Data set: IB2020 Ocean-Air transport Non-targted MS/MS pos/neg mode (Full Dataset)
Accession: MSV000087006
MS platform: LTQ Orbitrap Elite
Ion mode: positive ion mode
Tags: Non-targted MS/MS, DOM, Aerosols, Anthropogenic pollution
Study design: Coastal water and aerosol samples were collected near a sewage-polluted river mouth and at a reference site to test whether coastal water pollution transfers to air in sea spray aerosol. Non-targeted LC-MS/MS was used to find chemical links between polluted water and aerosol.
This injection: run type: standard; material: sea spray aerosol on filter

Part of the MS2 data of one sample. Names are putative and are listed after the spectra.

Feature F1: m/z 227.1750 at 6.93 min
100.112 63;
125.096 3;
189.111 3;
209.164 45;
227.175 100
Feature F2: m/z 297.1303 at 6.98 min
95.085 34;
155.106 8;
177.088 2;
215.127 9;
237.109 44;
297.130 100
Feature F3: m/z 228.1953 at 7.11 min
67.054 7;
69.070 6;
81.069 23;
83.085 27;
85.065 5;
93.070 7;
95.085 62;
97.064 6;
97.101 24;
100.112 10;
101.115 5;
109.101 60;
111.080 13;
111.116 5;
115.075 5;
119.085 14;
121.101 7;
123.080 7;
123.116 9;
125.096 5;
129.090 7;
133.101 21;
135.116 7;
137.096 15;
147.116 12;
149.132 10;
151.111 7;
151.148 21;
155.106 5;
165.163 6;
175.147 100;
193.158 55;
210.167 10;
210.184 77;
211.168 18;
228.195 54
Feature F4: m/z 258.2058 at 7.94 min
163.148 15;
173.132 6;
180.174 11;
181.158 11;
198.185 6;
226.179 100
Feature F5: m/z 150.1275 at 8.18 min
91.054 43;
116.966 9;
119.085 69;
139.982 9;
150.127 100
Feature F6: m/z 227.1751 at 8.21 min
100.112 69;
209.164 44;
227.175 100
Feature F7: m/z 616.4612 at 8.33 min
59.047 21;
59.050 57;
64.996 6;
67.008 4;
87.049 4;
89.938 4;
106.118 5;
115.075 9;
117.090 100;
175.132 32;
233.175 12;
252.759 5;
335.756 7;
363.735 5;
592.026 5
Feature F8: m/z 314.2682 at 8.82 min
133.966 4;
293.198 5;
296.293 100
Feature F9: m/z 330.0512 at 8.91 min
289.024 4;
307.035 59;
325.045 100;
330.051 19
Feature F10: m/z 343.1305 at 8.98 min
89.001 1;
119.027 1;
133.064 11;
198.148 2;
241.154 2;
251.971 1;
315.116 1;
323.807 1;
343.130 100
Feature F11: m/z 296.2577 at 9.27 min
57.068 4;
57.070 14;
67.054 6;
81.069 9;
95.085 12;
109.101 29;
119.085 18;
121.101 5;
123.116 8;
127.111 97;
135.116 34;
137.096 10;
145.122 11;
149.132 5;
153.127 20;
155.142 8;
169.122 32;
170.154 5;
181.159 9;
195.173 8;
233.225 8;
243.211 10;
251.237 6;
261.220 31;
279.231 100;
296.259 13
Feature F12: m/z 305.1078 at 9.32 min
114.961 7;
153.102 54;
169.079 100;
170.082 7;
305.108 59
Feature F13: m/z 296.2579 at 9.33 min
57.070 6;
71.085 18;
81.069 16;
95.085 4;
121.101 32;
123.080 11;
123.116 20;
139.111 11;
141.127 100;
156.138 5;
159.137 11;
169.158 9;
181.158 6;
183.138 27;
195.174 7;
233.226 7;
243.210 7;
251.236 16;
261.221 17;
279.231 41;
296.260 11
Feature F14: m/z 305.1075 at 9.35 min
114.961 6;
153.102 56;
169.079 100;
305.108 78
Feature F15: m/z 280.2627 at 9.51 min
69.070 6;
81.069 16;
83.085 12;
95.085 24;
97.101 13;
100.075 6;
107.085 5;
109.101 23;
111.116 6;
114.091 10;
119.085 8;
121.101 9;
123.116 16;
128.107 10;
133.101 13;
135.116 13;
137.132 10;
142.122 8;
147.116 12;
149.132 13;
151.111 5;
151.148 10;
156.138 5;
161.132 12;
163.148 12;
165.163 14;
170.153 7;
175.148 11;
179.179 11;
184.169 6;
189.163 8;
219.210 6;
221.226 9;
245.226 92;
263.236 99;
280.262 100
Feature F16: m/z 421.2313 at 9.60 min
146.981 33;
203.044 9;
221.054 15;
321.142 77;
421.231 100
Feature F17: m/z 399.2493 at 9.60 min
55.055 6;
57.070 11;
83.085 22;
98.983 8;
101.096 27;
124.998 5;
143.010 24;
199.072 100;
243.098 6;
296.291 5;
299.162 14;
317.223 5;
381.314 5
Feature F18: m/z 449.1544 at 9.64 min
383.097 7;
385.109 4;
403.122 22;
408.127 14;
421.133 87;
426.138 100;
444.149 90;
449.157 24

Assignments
F1 (227.1750): Composition C12H23N2O2+; not identified further.
Annotated peaks: 100.112 = C6H14N+; 125.096 = C8H13O+; 209.164 = C12H21N2O+ (loss of H2O); 227.175 = C12H23N2O2+ precursor
F2 (297.1303): C13H22NaO6+; most likely C13H22O6 as [M+Na]+. No structure assigned. Confidence 1.00.
Annotated peaks: 95.085 = C7H11+; 155.106 = C9H15O2+; 177.088 = C9H14NaO2+; 215.127 = C11H19O4+ (loss of C2H3NaO2); 237.109 = C11H18NaO4+ (loss of C2H4O2); 297.130 = C13H22NaO6+ precursor
Chance of each structure for C13H22O6 [M+Na]+: 4,7-diacetyloxyheptyl acetate, CC(=O)OCCCC(CCCOC(C)=O)OC(C)=O, p=0.04; 2,2-bis(acetyloxymethyl)pentyl acetate, CCCC(COC(C)=O)(COC(C)=O)COC(C)=O, p=0.04; (3,5-diacetyloxy-2,4-dimethylpentyl) acetate, CC(=O)OCC(C)C(OC(C)=O)C(C)COC(C)=O, p=0.04; CCCCC(OC(C)=O)C(COC(C)=O)OC(C)=O (in silico), p=0.03; something else, p=0.85
F3 (228.1953): Composition C13H26NO2+; not identified further. Likely class: Fatty Acyls.
Annotated peaks: 67.054 = C5H7+; 69.070 = C5H9+; 81.069 = C6H9+; 83.085 = C6H11+; 85.065 = C5H9O+; 93.070 = C7H9+; 95.085 = C7H11+; 97.064 = C6H9O+; 97.101 = C7H13+; 100.112 = C6H14N+; 109.101 = C8H13+; 111.080 = C7H11O+; 111.116 = C8H15+; 115.075 = C6H11O2+; 119.085 = C9H11+; 121.101 = C9H13+; 123.080 = C8H11O+; 123.116 = C9H15+; 125.096 = C8H13O+; 129.090 = C7H13O2+ (loss of C6H13N); 133.101 = C10H13+ (loss of C3H13NO2); 135.116 = C10H15+ (loss of C3H11NO2); 147.116 = C11H15+ (loss of C2H11NO2); 149.132 = C11H17+ (loss of C2H9NO2); 151.111 = C10H15O+ (loss of C3H11NO); 151.148 = C11H19+ (loss of C2H7NO2); 155.106 = C9H15O2+ (loss of C4H11N); 165.163 = C12H21+ (loss of CH5NO2); 175.147 = C13H19+ (loss of 2 H2O + NH3); 193.158 = C13H21O+ (loss of H2O + NH3); 210.184 = C13H24NO+ (loss of H2O); 211.168 = C13H23O2+ (loss of NH3); 228.195 = C13H26NO2+ precursor
F4 (258.2058): C14H28NO3+; most likely C14H27NO3 as [M+H]+. No structure assigned. Confidence 0.97.
Annotated peaks: 163.148 = C12H19+ (loss of C2H9NO3); 173.132 = C13H17+ (loss of CH11NO3); 180.174 = C12H22N+ (loss of C2H6O3); 181.158 = C12H21O+ (loss of C2H7NO2); 198.185 = C12H24NO+ (loss of C2H4O2); 226.179 = C13H24NO2+ (loss of CH4O)
Chance of each structure for C14H27NO3 [M+H]+: COC(=O)CCCCCCCCCCCC(N)=O (in silico), p=0.09; 14-amino-14-oxotetradecanoic acid, NC(=O)CCCCCCCCCCCCC(=O)O (in silico), p=0.03; something else, p=0.88
F5 (150.1275): Composition C10H16N+; not identified further. Likely class: Benzene and substituted derivatives. Confidence 1.00.
Annotated peaks: 91.054 = C7H7+ (loss of C3H9N); 119.085 = C9H11+ (loss of CH5N); 150.127 = C10H16N+ precursor
F6 (227.1751): Composition C12H23N2O2+; not identified further. Confidence 1.00.
Annotated peaks: 100.112 = C6H14N+; 209.164 = C12H21N2O+ (loss of H2O); 227.175 = C12H23N2O2+ precursor
F7 (616.4612): Composition C30H66NO11+; not identified further. Another ion of the same compound would help confirm this. Confidence 0.96.
Annotated peaks: 59.050 = C3H7O+; 115.075 = C6H11O2+; 117.090 = C6H13O2+; 175.132 = C9H19O3+
F8 (314.2682): Unknown.
F9 (330.0512): Unassigned.
F10 (343.1305): No confident match or formula.
F11 (296.2577): Composition C18H34NO2+; not identified further. Confidence 0.98.
Annotated peaks: 57.070 = C4H9+; 67.054 = C5H7+; 81.069 = C6H9+; 95.085 = C7H11+; 109.101 = C8H13+; 119.085 = C9H11+; 121.101 = C9H13+; 123.116 = C9H15+; 127.111 = C8H15O+; 135.116 = C10H15+; 137.096 = C9H13O+; 145.122 = C8H17O2+; 149.132 = C11H17+; 153.127 = C10H17O+; 155.142 = C10H19O+; 169.122 = C10H17O2+; 170.154 = C10H20NO+; 181.159 = C12H21O+; 195.173 = C13H23O+; 233.225 = C17H29+ (loss of CH5NO2); 243.211 = C18H27+ (loss of 2 H2O + NH3); 251.237 = C17H31O+ (loss of CH3NO); 261.220 = C18H29O+ (loss of H2O + NH3); 279.231 = C18H31O2+ (loss of NH3); 296.259 = C18H34NO2+ precursor
F12 (305.1078): diazinon, CCOP(=S)(OCC)Oc1cc(C)nc(C(C)C)n1; C12H21N2O3PS, [M+H]+. No standard was run. Confidence 0.93.
Annotated peaks: 114.961 = H4O3PS+; 169.079 = C8H13N2S+; 305.108 = C12H22N2O3PS+ precursor
Chance of each structure for C12H21N2O3PS [M+H]+: diazinon, CCOP(=S)(OCC)Oc1cc(C)nc(C(C)C)n1, p=0.93; something else, p=0.07
F13 (296.2579): Composition C18H34NO2+; not identified further. Confidence 1.00.
Annotated peaks: 57.070 = C4H9+; 71.085 = C5H11+; 81.069 = C6H9+; 95.085 = C7H11+; 121.101 = C9H13+; 123.080 = C8H11O+; 123.116 = C9H15+; 139.111 = C9H15O+; 141.127 = C9H17O+; 156.138 = C9H18NO+; 159.137 = C9H19O2+; 169.158 = C11H21O+; 181.158 = C12H21O+; 183.138 = C11H19O2+; 195.174 = C13H23O+; 233.226 = C17H29+ (loss of CH5NO2); 243.210 = C18H27+ (loss of 2 H2O + NH3); 251.236 = C17H31O+ (loss of CH3NO); 261.221 = C18H29O+ (loss of H2O + NH3); 279.231 = C18H31O2+ (loss of NH3); 296.260 = C18H34NO2+ precursor
F14 (305.1075): diazinon, CCOP(=S)(OCC)Oc1cc(C)nc(C(C)C)n1; C12H21N2O3PS, [M+H]+. No standard was run.
Annotated peaks: 114.961 = H4O3PS+; 169.079 = C8H13N2S+; 305.108 = C12H22N2O3PS+ precursor
Chance of each structure for C12H21N2O3PS [M+H]+: diazinon, CCOP(=S)(OCC)Oc1cc(C)nc(C(C)C)n1, p=0.93; something else, p=0.07
F15 (280.2627): Composition C18H34NO+; not identified further.
Annotated peaks: 69.070 = C5H9+; 81.069 = C6H9+; 83.085 = C6H11+; 95.085 = C7H11+; 97.101 = C7H13+; 100.075 = C5H10NO+; 107.085 = C8H11+; 109.101 = C8H13+; 111.116 = C8H15+; 114.091 = C6H12NO+; 119.085 = C9H11+; 121.101 = C9H13+; 123.116 = C9H15+; 128.107 = C7H14NO+; 133.101 = C10H13+; 135.116 = C10H15+; 137.132 = C10H17+; 142.122 = C8H16NO+; 147.116 = C11H15+; 149.132 = C11H17+; 151.111 = C10H15O+; 151.148 = C11H19+; 156.138 = C9H18NO+; 163.148 = C12H19+; 165.163 = C12H21+; 170.153 = C10H20NO+; 179.179 = C13H23+; 184.169 = C11H22NO+ (loss of C7H12); 219.210 = C16H27+ (loss of C2H7NO); 221.226 = C16H29+ (loss of C2H5NO); 245.226 = C18H29+ (loss of H2O + NH3); 263.236 = C18H31O+ (loss of NH3); 280.262 = C18H34NO+ precursor
F16 (421.2313): C18H39NaO7P+; most likely C18H39O7P as [M+Na]+. No structure assigned. Likely class: Organic phosphoric acids and derivatives.
Annotated peaks: 146.981 = C2H5NaO4P+; 203.044 = C6H13NaO4P+; 221.054 = C6H15NaO5P+; 321.142 = C12H27NaO6P+; 421.231 = C18H39NaO7P+ precursor
Chance of each structure for C18H39O7P [M+Na]+: Tri(butoxyethyl)phosphate, CCCCOCCOP(=O)(OCCOCCCC)OCCOCCCC, p=0.17; something else, p=0.83
F17 (399.2493): Level 2: Tri(butoxyethyl)phosphate | C18H39O7P | [M+H]+ | CCCCOCCOP(=O)(OCCOCCCC)OCCOCCCC.
Annotated peaks: 57.070 = C4H9+; 83.085 = C6H11+; 98.983 = H4O4P+; 101.096 = C6H13O+; 143.010 = C2H8O5P+; 199.072 = C6H16O5P+; 243.098 = C8H20O6P+; 299.162 = C12H28O6P+
F18 (449.1544): Not annotated.
